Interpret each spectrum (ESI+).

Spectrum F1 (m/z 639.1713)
92.0268;119 177.0547;242[C10H9O3+] 286.0465;317[C15H10O6+•] 301.0708;1000[C16H13O6+]
Ion formula C32H31O14+; adduct and structure open. Likely class: Flavonoids.

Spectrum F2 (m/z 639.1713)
92.0253;76 92.0308;75 145.0290;81[C9H5O2+] 177.0548;207[C10H9O3+] 286.0466;422[C15H10O6+•] 301.0710;1000[C16H13O6+]
Ion formula C32H31O14+; adduct and structure open. Likely class: Flavonoids.

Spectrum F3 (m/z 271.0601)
92.0257;12[C6H4O+•] 119.0494;8[C8H7O+] 153.0182;23[C7H5O4+] 271.0598;1000[precursor]
Ion formula C15H11O5+; adduct and structure open. Likely class: Flavonoids.

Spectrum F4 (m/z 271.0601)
92.0291;24 119.0488;13[C8H7O+] 153.0184;25[C7H5O4+] 271.0600;1000[precursor]
Ion formula C15H11O5+; adduct and structure open. Likely class: Flavonoids.

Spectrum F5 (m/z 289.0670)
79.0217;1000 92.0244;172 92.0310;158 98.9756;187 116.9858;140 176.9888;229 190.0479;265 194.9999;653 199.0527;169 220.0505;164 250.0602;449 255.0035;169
Unassigned.

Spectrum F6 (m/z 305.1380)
79.0217;222 107.0857;221[C8H11+] 135.0801;514[C9H11O+] 171.1169;240[C13H15+] 173.0960;216[C12H13O+] 181.1010;233[C14H13+] 185.0965;221[C13H13O+] 199.1117;589[C14H15O+] 227.1064;716[C15H15O2+] 245.1170;1000[C15H17O3+] 263.1268;233[C15H19O4+]
Ion formula C17H21O5+; adduct and structure open.

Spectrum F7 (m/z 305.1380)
79.0217;180 135.0802;286[C9H11O+] 171.1168;260[C13H15+] 173.0957;353[C12H13O+] 181.1015;172[C14H13+] 199.1112;760[C14H15O+] 227.1063;542[C15H15O2+] 245.1165;1000[C15H17O3+] 263.1269;188[C15H19O4+]
Ion formula C17H21O5+; adduct and structure open.

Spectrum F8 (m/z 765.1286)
273.0389;616[C14H9O6+] 302.0431;708[C15H10O7+•] 303.0499;936[C15H11O7+] 313.0338;491[C16H9O7+] 603.0765;1000[C30H19O14+]
Likely formula C36H28O19 ([M+H]+, ion C36H29O19+). Likely class: Flavonoids.
Candidates for C36H28O19 [M+H]+, with the chance of each: O=C1c2c(O)cc(O)cc2OC2(c3ccc(OC4OC(CO)C(O)C(O)C4O)c(O)c3)Oc3ccc(-c4oc5cc(O)cc(O)c5c(=O)c4O)cc3OC12O, p=6% | O=C1c2c(O)cc(O)cc2OC2(c3ccc(O)c(O)c3)OC12c1c(O)cc(O)c2c(=O)c(O)c(-c3ccc(OC4OC(CO)C(O)C(O)C4O)c(O)c3)oc12, p=5% | O=C1c2c(O)cc(O)cc2OC2(c3ccc(O)c(O)c3)Oc3ccc(-c4oc5cc(O)cc(O)c5c(=O)c4OC4OC(CO)C(O)C(O)C4O)cc3OC12O (in silico), p=3% | not listed, p=86%

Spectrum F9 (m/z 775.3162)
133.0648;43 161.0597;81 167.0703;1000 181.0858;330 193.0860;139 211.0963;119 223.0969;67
Unknown.

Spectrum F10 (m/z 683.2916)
92.0270;183 97.0287;1000[C5H5O2+] 133.1012;393[C10H13+] 137.0963;192[C9H13O+] 181.0496;573[C9H9O4+] 191.1429;209[C13H19O+] 211.0603;636[C10H11O5+] 249.0766;117[C13H13O5+] 277.0712;431[C14H13O6+] 295.0819;271[C14H15O7+] 313.0912;156[C14H17O8+]
Ion formula C33H47O15+; adduct and structure open.

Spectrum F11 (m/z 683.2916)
97.0287;1000[C5H5O2+] 133.1013;266[C10H13+] 137.0961;178[C9H13O+] 181.0498;486[C9H9O4+] 191.1431;98[C13H19O+] 209.1544;84[C13H21O2+] 211.0600;559[C10H11O5+] 249.0760;109[C13H13O5+] 277.0699;283[C14H13O6+] 295.0805;224[C14H15O7+] 313.0912;98[C14H17O8+]
Ion formula C33H47O15+; adduct and structure open. Likely class: Tannins.

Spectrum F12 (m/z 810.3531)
161.0595;123[C10H9O2+] 167.0701;1000[C9H11O3+] 181.0867;84[C10H13O3+] 193.0857;162[C11H13O3+] 211.0962;183[C11H15O4+]
Likely formula C39H52O17 ([M+NH4]+, ion C39H56NO17+). Likely class: Lignan glycosides.

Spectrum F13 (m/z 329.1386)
69.0705;28 92.0308;15 159.0805;17 173.0961;13 187.0754;240[C12H11O2+] 201.0913;14 215.0705;102[C13H11O3+] 224.1204;13 233.0818;11 252.1150;19 255.1019;13 267.1378;23 270.1249;41 283.1330;13 285.1485;1000[C18H21O3+] 311.1272;13 329.1385;260[precursor]
Ion formula C19H21O5+; adduct and structure open.

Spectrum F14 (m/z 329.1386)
69.0706;26 159.0807;18 173.0961;25 187.0754;247[C12H11O2+] 201.0910;17 215.0704;95[C13H11O3+] 224.1195;10 233.0808;11 239.1432;11 252.1148;26 267.1389;23 270.1251;47 285.1486;1000[C18H21O3+] 287.0918;17 329.1383;270[precursor]
Ion formula C19H21O5+; adduct and structure open.

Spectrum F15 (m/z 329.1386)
69.0706;30 173.0963;25 187.0754;244[C12H11O2+] 201.0903;19 215.0704;102[C13H11O3+] 239.1428;14 252.1142;27 267.1384;29 270.1248;49 285.1485;1000[C18H21O3+] 287.0909;15 329.1384;280[precursor]
Ion formula C19H21O5+; adduct and structure open.

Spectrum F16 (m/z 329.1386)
69.0705;24 98.9845;12 159.0807;15 173.0959;16 187.0754;231[C12H11O2+] 201.0906;13 215.0702;102[C13H11O3+] 224.1196;12 233.0803;14 239.1428;12 252.1154;21 255.1007;12 267.1383;21 270.1249;42 285.1484;1000[C18H21O3+] 287.0909;15 329.1382;264[precursor]
Ion formula C19H21O5+; adduct and structure open.

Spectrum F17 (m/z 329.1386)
69.0704;29 92.0292;11 98.9843;11 159.0805;15 173.0960;21 187.0752;220[C12H11O2+] 201.0904;17 215.0701;101[C13H11O3+] 233.0799;10 239.1431;13 252.1149;26 255.1006;13 267.1383;21 270.1245;44 285.1485;1000[C18H21O3+] 287.0910;19 329.1383;232[precursor]
Ion formula C19H21O5+; adduct and structure open.

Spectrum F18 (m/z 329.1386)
69.0704;32 79.0217;28 92.0294;20 98.9843;31 159.0806;20 187.0754;225[C12H11O2+] 201.0913;24 215.0708;109[C13H11O3+] 239.1425;14 252.1154;21 267.1379;27 270.1254;41 285.1487;1000[C18H21O3+] 287.0916;23 329.1385;286[precursor]
Ion formula C19H21O5+; adduct and structure open.

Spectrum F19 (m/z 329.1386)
98.9843;102 187.0754;197[C12H11O2+] 215.0703;97[C13H11O3+] 270.1246;56 285.1485;1000[C18H21O3+] 329.1388;216[precursor]
Ion formula C19H21O5+; adduct and structure open.

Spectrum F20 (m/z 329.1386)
79.0217;65 92.0257;53 98.9844;104 149.0966;111[C10H13O+] 187.0754;285[C12H11O2+] 215.0706;104[C13H11O3+] 270.1248;60 285.1485;1000[C18H21O3+] 329.1378;306[precursor]
Ion formula C19H21O5+; adduct and structure open.

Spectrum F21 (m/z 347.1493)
69.0704;12 187.0754;135[C12H11O2+] 215.0702;58[C13H11O3+] 252.1146;21 267.1374;18 270.1250;34 285.1484;1000[C18H21O3+] 287.0903;11 329.1383;428[C19H21O5+]
Tentative composition C19H23O6+.

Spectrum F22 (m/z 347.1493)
69.0706;13 187.0754;131[C12H11O2+] 215.0702;69[C13H11O3+] 252.1138;15 267.1384;23 270.1258;34 285.1485;1000[C18H21O3+] 287.0916;14 329.1385;438[C19H21O5+]
Tentative composition C19H23O6+.
